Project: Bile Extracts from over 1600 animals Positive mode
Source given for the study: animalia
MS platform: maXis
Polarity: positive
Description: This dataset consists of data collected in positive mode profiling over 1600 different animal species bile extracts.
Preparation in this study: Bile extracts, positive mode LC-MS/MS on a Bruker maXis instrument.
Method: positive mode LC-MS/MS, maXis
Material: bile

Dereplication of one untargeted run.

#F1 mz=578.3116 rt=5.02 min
> 148.003 / 617
> 258.037 / 50
> 349.282 / 32
> 417.273 / 110
> 504.313 / 54
> 524.278 / 122
> 525.280 / 47
> 526.293 / 89
> 542.290 / 999
> 543.292 / 341
> 544.221 / 30
> 544.291 / 154
> 560.300 / 82 C29H47NNaO6S+ (H2O lost)
> 561.292 / 27
ID: Ion C29H49NNaO7S+, likely [M+Na]+ of C29H49NO7S; structure open. Confidence 0.97.

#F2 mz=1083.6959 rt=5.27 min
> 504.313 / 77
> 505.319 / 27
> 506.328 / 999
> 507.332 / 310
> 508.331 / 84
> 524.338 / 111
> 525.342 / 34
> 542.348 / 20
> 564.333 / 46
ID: The ion is C58H103N2O12S2+. Confidence 0.94.
Ranked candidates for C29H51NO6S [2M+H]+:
3alpha,7alpha-dihydroxy-5beta-cholestan-26-oyl taurine, CC(CCCC(C)C1CCC2C3C(O)CC4CC(O)CCC4(C)C3CCC12C)C(=O)NCCS(=O)(=O)O: 0.30
not listed: 0.70

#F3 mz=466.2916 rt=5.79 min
> 97.101 / 80 C7H13+
> 98.985 / 75
> 104.106 / 149 C5H14NO+
> 135.114 / 98
> 149.132 / 53 C11H17+
> 173.022 / 85
> 184.073 / 205 C5H15NO4P+
> 207.209 / 51 C15H27+
> 233.226 / 187 C17H29+
> 251.236 / 160 C17H31O+
> 294.279 / 250 C19H36NO+ (C3H9O6P lost)
> 295.278 / 69
> 325.272 / 999 C20H37O3+ (C2H8NO4P lost)
> 326.275 / 248
ID: The ion is C22H45NO7P+. Confidence 1.00.

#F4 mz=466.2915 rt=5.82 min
> 97.102 / 109 C7H13+
> 98.983 / 116 H4O4P+
> 104.107 / 217 C5H14NO+
> 126.011 / 143
> 149.133 / 138
> 184.070 / 799
> 185.076 / 112
> 201.166 / 122
> 215.178 / 174 C16H23+
> 233.227 / 106 C17H29+
> 251.233 / 196
> 294.277 / 202 C19H36NO+ (C3H9O6P lost)
> 325.271 / 999 C20H37O3+ (C2H8NO4P lost)
> 326.271 / 189
ID: The ion is C22H45NO7P+. Confidence 0.99.

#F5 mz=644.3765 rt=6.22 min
> 122.059 / 111 C7H8NO+
> 140.070 / 127 C7H10NO2+
> 170.076 / 68
> 184.072 / 170 C5H15NO4P+
> 188.091 / 538 C8H14NO4+
> 206.102 / 151 C8H16NO5+
> 220.041 / 94
> 294.066 / 82
> 341.303 / 999 C21H41O3+
> 342.308 / 251
> 463.217 / 124
> 542.322 / 100 C28H49NO7P+ (CH10O5 lost)
> 560.328 / 188
> 561.338 / 73 C25H54O11P+ (C4H5NO lost)
ID: Ion C29H59NO12P+, likely [M+H]+ of C29H58NO12P; structure open. Confidence 0.92.
Ranked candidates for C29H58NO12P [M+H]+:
CCCCCCCCCCCCCCCCCC(=O)OCC(O)COP(=O)(O)OCCNCC1(O)OCC(O)C(O)C1O: 0.32
CCCCCCCCCCCCCCCCCC(=O)OC(CO)COP(=O)(O)OCCNCC1(O)OCC(O)C(O)C1O: 0.17
not listed: 0.51

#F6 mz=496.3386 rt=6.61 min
> 104.106 / 130 C5H14NO+
> 109.100 / 51 C8H13+
> 143.026 / 43
> 147.121 / 39
> 155.002 / 39
> 184.072 / 999 C5H15NO4P+
> 185.073 / 107
> 215.182 / 43
> 313.274 / 92 C19H37O3+ (C5H14NO4P lost)
> 324.325 / 154 C21H42NO+ (C3H9O6P lost)
> 355.253 / 67
> 355.317 / 495 C22H43O3+ (C2H8NO4P lost)
> 356.325 / 151
> 496.341 / 62 precursor
ID: The ion is C24H51NO7P+. Confidence 1.00.

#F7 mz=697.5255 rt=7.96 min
> 146.981 / 330 C2H5NaO4P+
> 164.991 / 40
> 184.072 / 387
> 474.472 / 92
> 492.482 / 33
> 514.379 / 81
> 514.458 / 999
> 515.340 / 37
> 515.461 / 356
> 516.463 / 47
> 638.450 / 514 C34H66NNaO6P+ (C3H9N lost)
> 639.462 / 225
> 640.459 / 60
> 697.531 / 153 precursor
ID: Ion C37H75N2NaO6P+, likely [M+Na]+ of C37H75N2O6P; structure open. Confidence 0.97.

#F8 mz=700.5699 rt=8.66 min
> 184.073 / 116
> 226.953 / 99
> 236.241 / 43
> 252.268 / 97 C17H34N+
> 264.267 / 999 C18H34N+
> 265.272 / 178
> 266.280 / 22
> 282.277 / 158 C18H36NO+
> 283.284 / 32
> 502.485 / 26
> 520.504 / 84 C34H66NO2+ (C6H12O6 lost)
ID: Head-group and chain ions give hexosylceramide: HexCer 18:1;O2/16:0, C40H77NO8, [M+H]+.

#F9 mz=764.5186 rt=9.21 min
> 97.101 / 56 C7H13+
> 133.099 / 82
> 167.976 / 62
> 184.030 / 74
> 184.072 / 999 C5H15NO4P+
> 226.957 / 73
> 239.240 / 130
> 313.278 / 71
> 339.281 / 60
> 354.277 / 55
> 623.508 / 350
> 624.502 / 193
> 625.523 / 59
> 685.513 / 59
ID: The ion is C43H75NO8P+. Confidence 0.97.

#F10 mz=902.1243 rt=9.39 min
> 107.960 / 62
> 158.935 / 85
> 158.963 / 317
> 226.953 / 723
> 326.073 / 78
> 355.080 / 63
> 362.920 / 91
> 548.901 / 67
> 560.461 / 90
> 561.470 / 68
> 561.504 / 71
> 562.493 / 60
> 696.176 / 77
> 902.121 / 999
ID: Unknown.

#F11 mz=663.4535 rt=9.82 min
> 226.954 / 75
> 278.189 / 248
> 296.198 / 297
> 297.201 / 66
> 383.146 / 68
> 439.201 / 379 C26H32O4P+
> 440.203 / 99
> 495.267 / 999 C30H40O4P+ (C12H24 lost)
> 496.265 / 338
> 551.328 / 464 C34H48O4P+ (C8H16 lost)
> 552.334 / 186
> 607.392 / 244 C38H56O4P+ (C4H8 lost)
> 608.397 / 134 C38H57O4P+•
> 663.462 / 71
ID: C42H63O4P, [M+H]+: Tris(2,4-di-tert-butylphenyl)phosphate or an isomer (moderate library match). CC(C)(C)c1ccc(OP(=O)(Oc2ccc(C(C)(C)C)cc2C(C)(C)C)Oc2ccc(C(C)(C)C)cc2C(C)(C)C)c(C(C)(C)C)c1

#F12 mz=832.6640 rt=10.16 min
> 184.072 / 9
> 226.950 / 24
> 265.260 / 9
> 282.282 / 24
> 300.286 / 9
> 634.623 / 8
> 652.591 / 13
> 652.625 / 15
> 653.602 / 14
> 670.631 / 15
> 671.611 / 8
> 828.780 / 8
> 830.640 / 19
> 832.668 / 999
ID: No confident match or formula.

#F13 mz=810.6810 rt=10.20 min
> 200.952 / 67
> 252.265 / 92
> 264.193 / 38
> 264.266 / 999 C18H34N+
> 265.269 / 182
> 282.278 / 105 C18H36NO+
> 283.281 / 46
> 612.603 / 37
> 630.622 / 76
> 631.617 / 43 C46H79+ (C2H13NO8 lost)
> 806.649 / 67
> 807.661 / 67
> 808.494 / 55
> 808.653 / 43
ID: [M+H]+ of HexCer 18:1;O2/24:1, C48H91NO8 (rule-based lipid annotation).
